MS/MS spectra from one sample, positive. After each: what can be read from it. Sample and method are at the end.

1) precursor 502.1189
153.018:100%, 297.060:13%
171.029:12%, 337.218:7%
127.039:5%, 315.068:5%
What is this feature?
[M+NH4]+, C20H20O14, O=C(OCC1OC(OC(=O)c2cc(O)c(O)c(O)c2)C(O)C(O)C1O)c1cc(O)c(O)c(O)c1, [3,4,5-trihydroxy-6-(3,4,5-trihydroxybenzoyl)oxyoxan-2-yl]methyl 3,4,5-trihydroxybenzoate [level 2] Regioisomers cannot be ruled out by MS2. tR 2.7 min.
Peaks: m/z 297.060 C13H13O8+ | m/z 171.029 C7H7O5+ | m/z 153.018 C7H5O4+ | m/z 127.039 C6H7O3+

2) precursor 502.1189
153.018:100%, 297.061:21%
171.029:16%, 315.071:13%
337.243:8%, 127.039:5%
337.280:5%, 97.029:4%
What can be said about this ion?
C20H20O14, seen as [M+NH4]+. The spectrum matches [3,4,5-trihydroxy-6-(3,4,5-trihydroxybenzoyl)oxyoxan-2-yl]methyl 3,4,5-trihydroxybenzoate, O=C(OCC1OC(OC(=O)c2cc(O)c(O)c(O)c2)C(O)C(O)C1O)c1cc(O)c(O)c(O)c1 (MSI level 2). Regioisomers cannot be ruled out by MS2. tR 3.0 min.
Peaks: m/z 315.071 C13H15O9+ | m/z 297.061 C13H13O8+ | m/z 171.029 C7H7O5+ | m/z 153.018 C7H5O4+ | m/z 127.039 C6H7O3+ | m/z 97.029 C5H5O2+

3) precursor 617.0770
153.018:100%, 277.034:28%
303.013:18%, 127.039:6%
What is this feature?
Composition C27H21O17+; not identified further. Confidence 0.99. tR 2.0 min.
Peaks: m/z 277.034 C13H9O7+ | m/z 153.018 C7H5O4+ | m/z 127.039 C6H7O3+

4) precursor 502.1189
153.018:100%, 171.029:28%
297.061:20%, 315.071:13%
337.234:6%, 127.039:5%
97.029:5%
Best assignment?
C20H20O14, seen as [M+NH4]+. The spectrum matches [3,4,5-trihydroxy-6-(3,4,5-trihydroxybenzoyl)oxyoxan-2-yl]methyl 3,4,5-trihydroxybenzoate, O=C(OCC1OC(OC(=O)c2cc(O)c(O)c(O)c2)C(O)C(O)C1O)c1cc(O)c(O)c(O)c1 (MSI level 2). Regioisomers cannot be ruled out by MS2. tR 3.0 min.
Peaks: m/z 315.071 C13H15O9+ | m/z 297.061 C13H13O8+ | m/z 171.029 C7H7O5+ | m/z 153.018 C7H5O4+ | m/z 127.039 C6H7O3+ | m/z 97.029 C5H5O2+

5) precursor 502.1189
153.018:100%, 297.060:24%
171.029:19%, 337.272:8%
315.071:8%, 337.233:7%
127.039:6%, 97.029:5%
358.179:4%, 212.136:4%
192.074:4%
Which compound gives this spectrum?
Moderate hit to [3,4,5-trihydroxy-6-(3,4,5-trihydroxybenzoyl)oxyoxan-2-yl]methyl 3,4,5-trihydroxybenzoate, O=C(OCC1OC(OC(=O)c2cc(O)c(O)c(O)c2)C(O)C(O)C1O)c1cc(O)c(O)c(O)c1; C20H20O14 as [M+NH4]+. The formula is firmer than the structure. tR 2.9 min.
Peaks: m/z 315.071 C13H15O9+ | m/z 297.060 C13H13O8+ | m/z 171.029 C7H7O5+ | m/z 153.018 C7H5O4+ | m/z 127.039 C6H7O3+ | m/z 97.029 C5H5O2+

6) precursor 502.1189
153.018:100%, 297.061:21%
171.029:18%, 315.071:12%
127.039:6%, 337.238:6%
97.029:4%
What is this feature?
[M+NH4]+ of [3,4,5-trihydroxy-6-(3,4,5-trihydroxybenzoyl)oxyoxan-2-yl]methyl 3,4,5-trihydroxybenzoate (C20H20O14); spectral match. O=C(OCC1OC(OC(=O)c2cc(O)c(O)c(O)c2)C(O)C(O)C1O)c1cc(O)c(O)c(O)c1 No standard was run, so an isomer is possible. tR 3.0 min.
Peaks: m/z 315.071 C13H15O9+ | m/z 297.061 C13H13O8+ | m/z 171.029 C7H7O5+ | m/z 153.018 C7H5O4+ | m/z 127.039 C6H7O3+ | m/z 97.029 C5H5O2+

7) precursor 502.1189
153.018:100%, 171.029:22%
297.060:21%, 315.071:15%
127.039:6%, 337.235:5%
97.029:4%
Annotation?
Neutral formula C20H20O14 ([M+NH4]+); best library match [3,4,5-trihydroxy-6-(3,4,5-trihydroxybenzoyl)oxyoxan-2-yl]methyl 3,4,5-trihydroxybenzoate, SMILES O=C(OCC1OC(OC(=O)c2cc(O)c(O)c(O)c2)C(O)C(O)C1O)c1cc(O)c(O)c(O)c1. A positional isomer or stereoisomer could give the same spectrum. tR 3.0 min.
Peaks: m/z 315.071 C13H15O9+ | m/z 297.060 C13H13O8+ | m/z 171.029 C7H7O5+ | m/z 153.018 C7H5O4+ | m/z 127.039 C6H7O3+ | m/z 97.029 C5H5O2+

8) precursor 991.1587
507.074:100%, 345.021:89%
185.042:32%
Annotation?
Composition C40H40NaO28+; not identified further. Likely class: Tannins. Confidence 0.96. tR 2.0 min.
Peaks: m/z 507.074 C20H20NaO14+ | m/z 345.021 C14H10NaO9+ | m/z 185.042 C6H10NaO5+

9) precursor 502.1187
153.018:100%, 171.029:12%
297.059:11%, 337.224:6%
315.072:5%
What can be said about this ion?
O=C(OCC1OC(OC(=O)c2cc(O)c(O)c(O)c2)C(O)C(O)C1O)c1cc(O)c(O)c(O)c1 or a close isomer (C20H20O14, [M+NH4]+). Confidence 0.91. tR 2.7 min.
Candidates for C20H20O14 [M+NH4]+, with the chance of each: O=C(OCC1OC(OC(=O)c2cc(O)c(O)c(O)c2)C(O)C(O)C1O)c1cc(O)c(O)c(O)c1, p=0.34 | O=C(OCC1OC(O)C(O)C(OC(=O)c2cc(O)c(O)c(O)c2)C1O)c1cc(O)c(O)c(O)c1, p=0.03 | none of these, p=0.63
Peaks: m/z 315.072 C13H15O9+ | m/z 171.029 C7H7O5+ | m/z 153.018 C7H5O4+

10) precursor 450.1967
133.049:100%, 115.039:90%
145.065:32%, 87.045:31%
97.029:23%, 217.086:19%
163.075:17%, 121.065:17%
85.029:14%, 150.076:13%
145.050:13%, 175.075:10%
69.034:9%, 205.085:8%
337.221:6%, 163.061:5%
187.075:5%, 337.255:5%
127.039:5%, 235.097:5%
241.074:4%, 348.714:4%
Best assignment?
osmanthuside H, OCC1(O)COC(OCC2OC(OCCc3ccc(O)cc3)C(O)C(O)C2O)C1O or a close isomer (C19H28O11, [M+NH4]+). Likely class: Phenols. Confidence 0.92. tR 2.8 min.
Peaks: m/z 235.097 C13H15O4+ | m/z 217.086 C13H13O3+ | m/z 187.075 C12H11O2+ | m/z 175.075 C11H11O2+ | m/z 163.075 C10H11O2+ | m/z 150.076 C5H12NO4+ | m/z 145.065 C10H9O+ | m/z 145.050 C6H9O4+ | m/z 133.049 C5H9O4+ | m/z 127.039 C6H7O3+ | m/z 121.065 C8H9O+ | m/z 115.039 C5H7O3+ | m/z 97.029 C5H5O2+ | m/z 87.045 C4H7O2+ | m/z 85.029 C4H5O2+ | m/z 69.034 C4H5O+

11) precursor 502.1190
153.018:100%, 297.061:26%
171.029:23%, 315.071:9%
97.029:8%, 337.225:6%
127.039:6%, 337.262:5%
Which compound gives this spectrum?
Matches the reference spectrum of [3,4,5-trihydroxy-6-(3,4,5-trihydroxybenzoyl)oxyoxan-2-yl]methyl 3,4,5-trihydroxybenzoate. Formula C20H20O14, ion [M+NH4]+, structure O=C(OCC1OC(OC(=O)c2cc(O)c(O)c(O)c2)C(O)C(O)C1O)c1cc(O)c(O)c(O)c1. Regioisomers cannot be ruled out by MS2. tR 3.0 min.
Peaks: m/z 315.071 C13H15O9+ | m/z 297.061 C13H13O8+ | m/z 171.029 C7H7O5+ | m/z 153.018 C7H5O4+ | m/z 127.039 C6H7O3+ | m/z 97.029 C5H5O2+

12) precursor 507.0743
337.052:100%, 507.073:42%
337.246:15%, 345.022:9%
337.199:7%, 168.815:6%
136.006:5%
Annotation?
Likely formula C20H20O14 ([M+Na]+, ion C20H20NaO14+). Confidence 0.97. tR 3.0 min.
Peaks: m/z 507.073 precursor | m/z 345.022 C14H10NaO9+ | m/z 337.052 C13H14NaO9+

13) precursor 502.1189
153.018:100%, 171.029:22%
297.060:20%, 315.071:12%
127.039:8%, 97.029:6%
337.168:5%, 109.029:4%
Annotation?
Level 2: [3,4,5-trihydroxy-6-(3,4,5-trihydroxybenzoyl)oxyoxan-2-yl]methyl 3,4,5-trihydroxybenzoate | C20H20O14 | [M+NH4]+ | O=C(OCC1OC(OC(=O)c2cc(O)c(O)c(O)c2)C(O)C(O)C1O)c1cc(O)c(O)c(O)c1 A positional isomer or stereoisomer could give the same spectrum. tR 3.0 min.
Peaks: m/z 315.071 C13H15O9+ | m/z 297.060 C13H13O8+ | m/z 171.029 C7H7O5+ | m/z 153.018 C7H5O4+ | m/z 127.039 C6H7O3+ | m/z 109.029 C6H5O2+ | m/z 97.029 C5H5O2+

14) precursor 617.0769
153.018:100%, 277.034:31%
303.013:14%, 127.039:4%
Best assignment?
Composition C27H21O17+; not identified further. Confidence 0.99. tR 2.0 min.
Peaks: m/z 277.034 C13H9O7+ | m/z 153.018 C7H5O4+ | m/z 127.039 C6H7O3+

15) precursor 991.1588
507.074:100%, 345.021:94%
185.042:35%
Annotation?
Composition C40H40NaO28+; not identified further. Confidence 0.96. tR 2.0 min.
Peaks: m/z 507.074 C20H20NaO14+ | m/z 345.021 C14H10NaO9+ | m/z 185.042 C6H10NaO5+

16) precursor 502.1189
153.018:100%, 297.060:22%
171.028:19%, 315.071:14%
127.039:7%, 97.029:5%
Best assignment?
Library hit: [3,4,5-trihydroxy-6-(3,4,5-trihydroxybenzoyl)oxyoxan-2-yl]methyl 3,4,5-trihydroxybenzoate; C20H20O14; [M+NH4]+; Oc1cc(C(=O)OC2OC(COC(=O)c3cc(O)c(O)c(O)c3)C(O)C(O)C2O)cc(O)c1O. Stereochemistry is not determined. tR 3.0 min.
Peaks: m/z 315.071 C13H15O9+ | m/z 297.060 C13H13O8+ | m/z 171.028 C7H7O5+ | m/z 153.018 C7H5O4+ | m/z 127.039 C6H7O3+ | m/z 97.029 C5H5O2+

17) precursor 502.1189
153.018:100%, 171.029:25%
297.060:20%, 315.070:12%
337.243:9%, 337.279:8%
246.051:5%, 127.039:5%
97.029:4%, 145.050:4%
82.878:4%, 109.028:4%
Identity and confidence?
Level 2: [3,4,5-trihydroxy-6-(3,4,5-trihydroxybenzoyl)oxyoxan-2-yl]methyl 3,4,5-trihydroxybenzoate | C20H20O14 | [M+NH4]+ | O=C(OCC1OC(OC(=O)c2cc(O)c(O)c(O)c2)C(O)C(O)C1O)c1cc(O)c(O)c(O)c1 A positional isomer or stereoisomer could give the same spectrum. tR 2.9 min.
Peaks: m/z 315.070 C13H15O9+ | m/z 297.060 C13H13O8+ | m/z 171.029 C7H7O5+ | m/z 153.018 C7H5O4+ | m/z 145.050 C6H9O4+ | m/z 127.039 C6H7O3+ | m/z 97.029 C5H5O2+

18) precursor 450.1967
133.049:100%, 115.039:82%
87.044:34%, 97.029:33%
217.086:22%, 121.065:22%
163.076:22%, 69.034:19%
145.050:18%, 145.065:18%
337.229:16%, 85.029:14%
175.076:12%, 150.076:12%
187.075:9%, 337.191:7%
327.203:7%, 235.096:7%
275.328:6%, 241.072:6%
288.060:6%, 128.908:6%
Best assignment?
osmanthuside H, OCC1(O)COC(OCC2OC(OCCc3ccc(O)cc3)C(O)C(O)C2O)C1O or a close isomer (C19H28O11, [M+NH4]+). Likely class: Phenols. Confidence 0.90. tR 2.8 min.
Peaks: m/z 235.096 C13H15O4+ | m/z 217.086 C13H13O3+ | m/z 187.075 C12H11O2+ | m/z 175.076 C11H11O2+ | m/z 163.076 C10H11O2+ | m/z 150.076 C5H12NO4+ | m/z 145.065 C10H9O+ | m/z 145.050 C6H9O4+ | m/z 133.049 C5H9O4+ | m/z 121.065 C8H9O+ | m/z 115.039 C5H7O3+ | m/z 97.029 C5H5O2+ | m/z 87.044 C4H7O2+ | m/z 85.029 C4H5O2+ | m/z 69.034 C4H5O+

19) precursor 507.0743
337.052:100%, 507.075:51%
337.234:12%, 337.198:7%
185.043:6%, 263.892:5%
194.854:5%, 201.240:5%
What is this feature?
Likely formula C20H20O14 ([M+Na]+, ion C20H20NaO14+). Confidence 0.98. tR 3.0 min.
Peaks: m/z 507.075 precursor | m/z 337.052 C13H14NaO9+ | m/z 185.043 C6H10NaO5+

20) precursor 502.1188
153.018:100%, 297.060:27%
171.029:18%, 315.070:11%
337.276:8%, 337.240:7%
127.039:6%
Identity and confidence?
Putatively [3,4,5-trihydroxy-6-(3,4,5-trihydroxybenzoyl)oxyoxan-2-yl]methyl 3,4,5-trihydroxybenzoate (C20H20O14, [M+NH4]+): O=C(OCC1OC(OC(=O)c2cc(O)c(O)c(O)c2)C(O)C(O)C1O)c1cc(O)c(O)c(O)c1 Stereochemistry is not determined. tR 2.9 min.
Peaks: m/z 297.060 C13H13O8+ | m/z 171.029 C7H7O5+ | m/z 153.018 C7H5O4+ | m/z 127.039 C6H7O3+

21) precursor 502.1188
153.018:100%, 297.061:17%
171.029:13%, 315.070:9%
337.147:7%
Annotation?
C20H20O14, seen as [M+NH4]+. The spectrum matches [3,4,5-trihydroxy-6-(3,4,5-trihydroxybenzoyl)oxyoxan-2-yl]methyl 3,4,5-trihydroxybenzoate, O=C(OCC1OC(OC(=O)c2cc(O)c(O)c(O)c2)C(O)C(O)C1O)c1cc(O)c(O)c(O)c1 (MSI level 2). Regioisomers cannot be ruled out by MS2. tR 2.8 min.
Peaks: m/z 315.070 C13H15O9+ | m/z 297.061 C13H13O8+ | m/z 171.029 C7H7O5+ | m/z 153.018 C7H5O4+

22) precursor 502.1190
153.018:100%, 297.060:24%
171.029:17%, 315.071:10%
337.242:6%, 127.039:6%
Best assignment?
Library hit: [3,4,5-trihydroxy-6-(3,4,5-trihydroxybenzoyl)oxyoxan-2-yl]methyl 3,4,5-trihydroxybenzoate; C20H20O14; [M+NH4]+; O=C(OCC1OC(OC(=O)c2cc(O)c(O)c(O)c2)C(O)C(O)C1O)c1cc(O)c(O)c(O)c1. Isomers are not excluded. tR 3.0 min.
Peaks: m/z 315.071 C13H15O9+ | m/z 297.060 C13H13O8+ | m/z 171.029 C7H7O5+ | m/z 153.018 C7H5O4+ | m/z 127.039 C6H7O3+

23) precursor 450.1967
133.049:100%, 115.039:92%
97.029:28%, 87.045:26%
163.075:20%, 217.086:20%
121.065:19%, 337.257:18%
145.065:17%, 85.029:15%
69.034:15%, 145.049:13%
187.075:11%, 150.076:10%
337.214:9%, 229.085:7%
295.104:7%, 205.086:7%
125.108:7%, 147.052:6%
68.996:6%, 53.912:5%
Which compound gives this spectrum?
osmanthuside H, OCC1(O)COC(OCC2OC(OCCc3ccc(O)cc3)C(O)C(O)C2O)C1O or a close isomer (C19H28O11, [M+NH4]+). Confidence 0.90. tR 2.8 min.
Peaks: m/z 229.085 C14H13O3+ | m/z 217.086 C13H13O3+ | m/z 205.086 C12H13O3+ | m/z 187.075 C12H11O2+ | m/z 163.075 C10H11O2+ | m/z 150.076 C5H12NO4+ | m/z 145.065 C10H9O+ | m/z 145.049 C6H9O4+ | m/z 133.049 C5H9O4+ | m/z 121.065 C8H9O+ | m/z 115.039 C5H7O3+ | m/z 97.029 C5H5O2+ | m/z 87.045 C4H7O2+ | m/z 85.029 C4H5O2+ | m/z 69.034 C4H5O+

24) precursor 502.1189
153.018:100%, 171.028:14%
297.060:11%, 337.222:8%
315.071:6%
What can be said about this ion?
Level 2: [3,4,5-trihydroxy-6-(3,4,5-trihydroxybenzoyl)oxyoxan-2-yl]methyl 3,4,5-trihydroxybenzoate | C20H20O14 | [M+NH4]+ | O=C(OCC1OC(OC(=O)c2cc(O)c(O)c(O)c2)C(O)C(O)C1O)c1cc(O)c(O)c(O)c1 Regioisomers cannot be ruled out by MS2. tR 2.7 min.
Peaks: m/z 315.071 C13H15O9+ | m/z 297.060 C13H13O8+ | m/z 171.028 C7H7O5+ | m/z 153.018 C7H5O4+

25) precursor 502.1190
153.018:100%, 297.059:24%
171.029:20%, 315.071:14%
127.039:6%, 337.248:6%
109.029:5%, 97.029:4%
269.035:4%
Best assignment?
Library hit: [3,4,5-trihydroxy-6-(3,4,5-trihydroxybenzoyl)oxyoxan-2-yl]methyl 3,4,5-trihydroxybenzoate; C20H20O14; [M+NH4]+; O=C(OCC1OC(OC(=O)c2cc(O)c(O)c(O)c2)C(O)C(O)C1O)c1cc(O)c(O)c(O)c1. Stereochemistry is not determined. tR 2.9 min.
Peaks: m/z 315.071 C13H15O9+ | m/z 171.029 C7H7O5+ | m/z 153.018 C7H5O4+ | m/z 127.039 C6H7O3+ | m/z 109.029 C6H5O2+ | m/z 97.029 C5H5O2+

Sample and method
Sample origin: Euphorbia milii var. splendens
MS platform: Orbitrap Fusion
Study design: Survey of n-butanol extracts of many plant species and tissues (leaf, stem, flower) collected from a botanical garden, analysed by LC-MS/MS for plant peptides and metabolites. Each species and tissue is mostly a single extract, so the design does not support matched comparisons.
Material: flower
Setting: botanical garden, adult live plants
Project: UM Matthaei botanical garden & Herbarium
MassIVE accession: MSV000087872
